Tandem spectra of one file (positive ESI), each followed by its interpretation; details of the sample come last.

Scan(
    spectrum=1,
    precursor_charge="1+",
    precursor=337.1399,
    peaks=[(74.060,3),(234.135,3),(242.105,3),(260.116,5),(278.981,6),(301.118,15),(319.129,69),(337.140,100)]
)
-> Ion C16H21N2O6+, likely [M+H]+ of C16H20N2O6; structure open. RT = 2.5 min.
Fragment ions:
- 337.140 = C16H21N2O6+ precursor
- 319.129 = C16H19N2O5+ (H2O lost)
- 301.118 = C16H17N2O4+ (2 H2O lost)
- 74.060 = C3H8NO+

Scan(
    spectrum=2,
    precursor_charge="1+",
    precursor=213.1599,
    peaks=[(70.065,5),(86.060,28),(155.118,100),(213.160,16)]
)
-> Ion C11H21N2O2+, likely [M+H]+ of C11H20N2O2; structure open. RT = 1.6 min.
Fragment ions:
- 213.160 = C11H21N2O2+ precursor
- 155.118 = C8H15N2O+ (C3H6O lost)
- 86.060 = C4H8NO+
- 70.065 = C4H8N+
Structure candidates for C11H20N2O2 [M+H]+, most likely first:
- N-ethyl-N-methyl-2-(2-oxopropyl)pyrrolidine-1-carboxamide, CCN(C)C(=O)N1CCCC1CC(C)=O 15%
- N-methyl-3-[2-(2-oxopropyl)pyrrolidin-1-yl]propanamide, CNC(=O)CCN1CCCC1CC(C)=O 4%
- something else 81%

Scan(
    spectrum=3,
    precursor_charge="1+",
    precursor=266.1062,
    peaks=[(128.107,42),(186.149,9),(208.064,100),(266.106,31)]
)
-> Ion C10H20NO5S+, likely [M+H]+ of C10H19NO5S; structure open. RT = 1.8 min.
Fragment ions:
- 266.106 = C10H20NO5S+ precursor
- 208.064 = C7H14NO4S+ (C3H6O lost)
- 186.149 = C10H20NO2+ (SO3 lost)
- 128.107 = C7H14NO+

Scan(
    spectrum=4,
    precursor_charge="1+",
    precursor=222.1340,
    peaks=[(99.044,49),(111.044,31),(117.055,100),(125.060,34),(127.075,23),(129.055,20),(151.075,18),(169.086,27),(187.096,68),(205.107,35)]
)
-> The ion is C9H20NO5+. RT = 2.4 min.
Fragment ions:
- 205.107 = C9H17O5+ (NH3 lost)
- 187.096 = C9H15O4+ (H2O + NH3 lost)
- 169.086 = C9H13O3+ (2 H2O + NH3 lost)
- 151.075 = C9H11O2+ (H9NO3 lost)
- 129.055 = C6H9O3+ (C3H11NO2 lost)
- 127.075 = C7H11O2+ (C2H9NO3 lost)
- 125.060 = C7H9O2+ (C2H11NO3 lost)
- 117.055 = C5H9O3+
- 111.044 = C6H7O2+
- 99.044 = C5H7O2+

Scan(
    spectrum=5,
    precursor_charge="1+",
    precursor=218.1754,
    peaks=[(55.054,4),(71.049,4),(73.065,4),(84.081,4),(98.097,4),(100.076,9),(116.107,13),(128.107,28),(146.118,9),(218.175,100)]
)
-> The ion is C11H24NO3+. RT = 2.2 min.
Fragment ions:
- 218.175 = C11H24NO3+ precursor
- 146.118 = C7H16NO2+ (C4H8O lost)
- 128.107 = C7H14NO+ (C4H10O2 lost)
- 116.107 = C6H14NO+
- 100.076 = C5H10NO+
- 98.097 = C6H12N+
- 84.081 = C5H10N+
- 73.065 = C4H9O+
- 71.049 = C4H7O+
- 55.054 = C4H7+

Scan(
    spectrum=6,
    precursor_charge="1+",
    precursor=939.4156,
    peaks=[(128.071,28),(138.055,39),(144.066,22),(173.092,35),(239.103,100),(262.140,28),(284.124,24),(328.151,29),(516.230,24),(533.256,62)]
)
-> (NAG)(NAM)-AqmA, CC(=O)NC1C(OC2C(CO)OC(O)C(NC(C)=O)C2OC(C)C(=O)NC(C)C(=O)NC(CCC(=O)NC(CCCC(N)C(=O)O)C(=O)NC(C)C(=O)O)C(N)=O)OC(CO)C(O)C1O or a close isomer (C37H62N8O20, [M+H]+). Likely class: Carboxylic acids and derivatives. RT = 2.3 min.
Fragment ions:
- 284.124 = C12H18N3O5+
- 262.140 = C10H20N3O5+
- 239.103 = C11H15N2O4+
- 173.092 = C7H13N2O3+
- 144.066 = C6H10NO3+
- 138.055 = C7H8NO2+
- 128.071 = C6H10NO2+
Structure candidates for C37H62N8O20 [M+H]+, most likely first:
- (NAG)(NAM)-AqmA, CC(=O)NC1C(OC2C(CO)OC(O)C(NC(C)=O)C2OC(C)C(=O)NC(C)C(=O)NC(CCC(=O)NC(CCCC(N)C(=O)O)C(=O)NC(C)C(=O)O)C(N)=O)OC(CO)C(O)C1O 11%
- something else 89%

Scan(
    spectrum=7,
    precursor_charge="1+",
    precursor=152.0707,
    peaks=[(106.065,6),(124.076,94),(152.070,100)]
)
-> The ion is C8H10NO2+. Likely class: Pyridines and derivatives. RT = 2.2 min.
Fragment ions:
- 152.070 = C8H10NO2+ precursor
- 124.076 = C7H10NO+ (CO lost)
- 106.065 = C7H8N+ (CH2O2 lost)

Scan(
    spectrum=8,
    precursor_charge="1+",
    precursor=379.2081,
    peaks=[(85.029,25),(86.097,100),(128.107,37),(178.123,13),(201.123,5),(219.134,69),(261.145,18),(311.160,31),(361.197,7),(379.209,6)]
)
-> Ion C16H31N2O8+, likely [M+H]+ of C16H30N2O8; structure open. RT = 2.4 min.
Fragment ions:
- 379.209 = C16H31N2O8+ precursor
- 361.197 = C16H29N2O7+ (H2O lost)
- 311.160 = C15H23N2O5+ (CH8O3 lost)
- 261.145 = C11H21N2O5+
- 219.134 = C9H19N2O4+
- 201.123 = C9H17N2O3+
- 178.123 = C11H16NO+
- 128.107 = C7H14NO+
- 86.097 = C5H12N+
- 85.029 = C4H5O2+

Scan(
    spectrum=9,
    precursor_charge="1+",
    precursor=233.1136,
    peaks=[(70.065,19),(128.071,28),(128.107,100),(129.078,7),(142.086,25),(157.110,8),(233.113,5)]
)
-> Best ion formula, uncertain: C9H17N2O5+. RT = 2.1 min.
Fragment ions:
- 233.113 = C9H17N2O5+ precursor
- 142.086 = C7H12NO2+ (C2H5NO3 lost)
- 128.107 = C7H14NO+
- 128.071 = C6H10NO2+
- 70.065 = C4H8N+
Structure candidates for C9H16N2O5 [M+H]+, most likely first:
- 4-nitrooxybutyl (2S)-pyrrolidine-2-carboxylate, O=C(OCCCCO[N+](=O)[O-])C1CCCN1 10%
- something else 90%

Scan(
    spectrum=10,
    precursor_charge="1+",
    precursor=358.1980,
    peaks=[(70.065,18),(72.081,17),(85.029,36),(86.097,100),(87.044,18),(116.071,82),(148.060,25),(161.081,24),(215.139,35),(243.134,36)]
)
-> Ion C16H28N3O6+, likely [M+H]+ of C16H27N3O6; structure open. RT = 2.7 min.
Fragment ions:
- 243.134 = C11H19N2O4+
- 215.139 = C10H19N2O3+
- 161.081 = C7H13O4+
- 148.060 = C5H10NO4+
- 116.071 = C5H10NO2+
- 87.044 = C4H7O2+
- 86.097 = C5H12N+
- 85.029 = C4H5O2+
- 72.081 = C4H10N+
- 70.065 = C4H8N+

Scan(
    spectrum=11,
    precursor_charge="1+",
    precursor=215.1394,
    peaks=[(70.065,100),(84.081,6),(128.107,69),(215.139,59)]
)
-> Ion C10H19N2O3+, likely [M+H]+ of C10H18N2O3; structure open. RT = 2.0 min.
Fragment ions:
- 215.139 = C10H19N2O3+ precursor
- 128.107 = C7H14NO+ (C3H5NO2 lost)
- 84.081 = C5H10N+
- 70.065 = C4H8N+
Structure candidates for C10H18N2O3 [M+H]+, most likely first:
- 3-methyl-2-[[2-(prop-2-enylamino)acetyl]amino]butanoic acid, C=CCNCC(=O)NC(C(=O)O)C(C)C 10%
- H-Pro-Val-OH, CC(C)C(NC(=O)C1CCCN1)C(=O)O 3%
- something else 87%

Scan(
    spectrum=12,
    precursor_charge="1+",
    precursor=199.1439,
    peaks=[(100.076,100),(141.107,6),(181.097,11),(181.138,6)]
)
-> The ion is C10H19N2O2+. RT = 2.5 min.
Fragment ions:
- 100.076 = C5H10NO+ (C5H9NO lost)

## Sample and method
Source given for the study: Cyanobacteria
MS platform: Q Exactive
Study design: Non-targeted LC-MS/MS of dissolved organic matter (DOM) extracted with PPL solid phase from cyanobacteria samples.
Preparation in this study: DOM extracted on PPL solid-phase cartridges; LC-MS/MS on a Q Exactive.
Material: dissolved organic matter PPL extract
Extract: PPL solid phase extraction
Dataset: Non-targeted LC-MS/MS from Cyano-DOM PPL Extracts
